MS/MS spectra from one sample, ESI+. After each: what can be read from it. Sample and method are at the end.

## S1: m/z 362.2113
360.361:24
269.304:8
268.300:32
250.085:27 = C16H12NO2+
234.080:6
233.080:11
232.076:100 = C16H10NO+
222.093:6
205.082:8
204.081:35 = C15H10N+
203.074:7
119.086:15 = C9H11+
105.032:11
91.053:23 = C7H7+
Call: The ion is C24H28NO2+. Another ion of the same compound would help confirm this. tR 7.2 min.

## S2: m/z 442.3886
440.363:6
326.308:5
325.312:12 = C21H41O2+
312.298:11
311.294:45 = C20H39O2+
310.281:24
309.279:100 = C20H37O2+
289.159:4
181.161:6
145.104:6
123.081:8 = C8H11O+
121.101:7 = C9H13+
109.102:7 = C8H13+
83.085:4 = C6H11+
Call: The ion is C26H52NO4+. tR 7.0 min.
Candidates for C26H48O4 [M+NH4]+, with the chance of each: 2-[(2S,6S)-2,6-dihydroxyhenicosyl]-2,3-dihydropyran-6-one, CCCCCCCCCCCCCCCC(O)CCCC(O)CC1CC=CC(=O)O1 (14%); 2-[(4R,6S)-4,6-dihydroxyhenicosyl]-2,3-dihydropyran-6-one, CCCCCCCCCCCCCCCC(O)CC(O)CCCC1CC=CC(=O)O1 (8%); 9-acetyloxytetracos-13-enoic acid, CCCCCCCCCCC=CCCCC(CCCCCCCC(=O)O)OC(C)=O (6%); 3-[(Z)-tetradec-7-enoyl]oxydodecanoic acid, CCCCCCC=CCCCCCC(=O)OC(CCCCCCCCC)CC(=O)O (3%); something else (69%)

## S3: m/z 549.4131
549.413:39 = C31H58NaO6+ precursor
547.431:17
405.295:5 = C23H42NaO4+
384.320:5
383.315:16
377.267:7 = C21H38NaO4+
356.287:4
355.283:29
264.166:20
263.162:100 = C14H24NaO3+
217.120:4
195.142:4
155.142:10 = C10H19O+
127.115:4
Call: Tentative composition C31H58NaO6+. tR 9.5 min.

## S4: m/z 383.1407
328.082:19
327.078:100 = C18H16O4P+ (loss of C4H8)
252.046:5
251.046:12 = C12H12O4P+
234.044:5
233.037:15 = C12H10O3P+
229.101:6 = C18H13+
228.092:4
217.071:4
215.024:7
171.080:3
154.074:3
153.071:12 = C12H9+
152.059:4
Call: Ion C22H24O4P+, likely [M+H]+ of C22H23O4P; structure open. Class: Organic phosphoric acids and derivatives. tR 6.8 min.
Candidates for C22H23O4P [M+H]+, with the chance of each: (2-tert-butylphenyl) diphenyl phosphate, CC(C)(C)c1ccccc1OP(=O)(Oc1ccccc1)Oc1ccccc1 (33%); (4-tert-butylphenyl) diphenyl phosphate, CC(C)(C)c1ccc(OP(=O)(Oc2ccccc2)Oc2ccccc2)cc1 (14%); (4-butan-2-ylphenyl) diphenyl phosphate, CCC(C)c1ccc(OP(=O)(Oc2ccccc2)Oc2ccccc2)cc1 (6%); bis(2-ethylphenyl) phenyl phosphate, CCc1ccccc1OP(=O)(Oc1ccccc1)Oc1ccccc1CC (3%); something else (44%)

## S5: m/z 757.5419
757.542:100 = C40H78NaO11+ precursor
755.513:1
754.596:1
686.157:1
500.262:1
414.490:1
310.282:1
309.278:1
229.206:4
228.203:8
227.201:14 = C14H27O2+
219.180:1
133.083:1
97.101:1 = C7H13+
Call: Ion C40H78NaO11+, likely [M+Na]+ of C40H78O11; structure open. Class: Glycerolipids. Another ion of the same compound would help confirm this. tR 8.9 min.

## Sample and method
Sample origin: Homo sapiens
Mass spectrometer: maXis
Preparation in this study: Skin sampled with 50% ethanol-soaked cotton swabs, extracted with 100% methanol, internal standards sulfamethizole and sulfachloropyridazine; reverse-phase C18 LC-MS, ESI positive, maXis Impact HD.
Run details: clinical group: transplant recipients, chronic illness; extract: methanol 100%; material: hand skin swab; method: reverse phase C18, ESI positive, maXis Impact HD; treatment: immunosuppressant therapy after organ transplant; time: clinic visit; side: Right
Data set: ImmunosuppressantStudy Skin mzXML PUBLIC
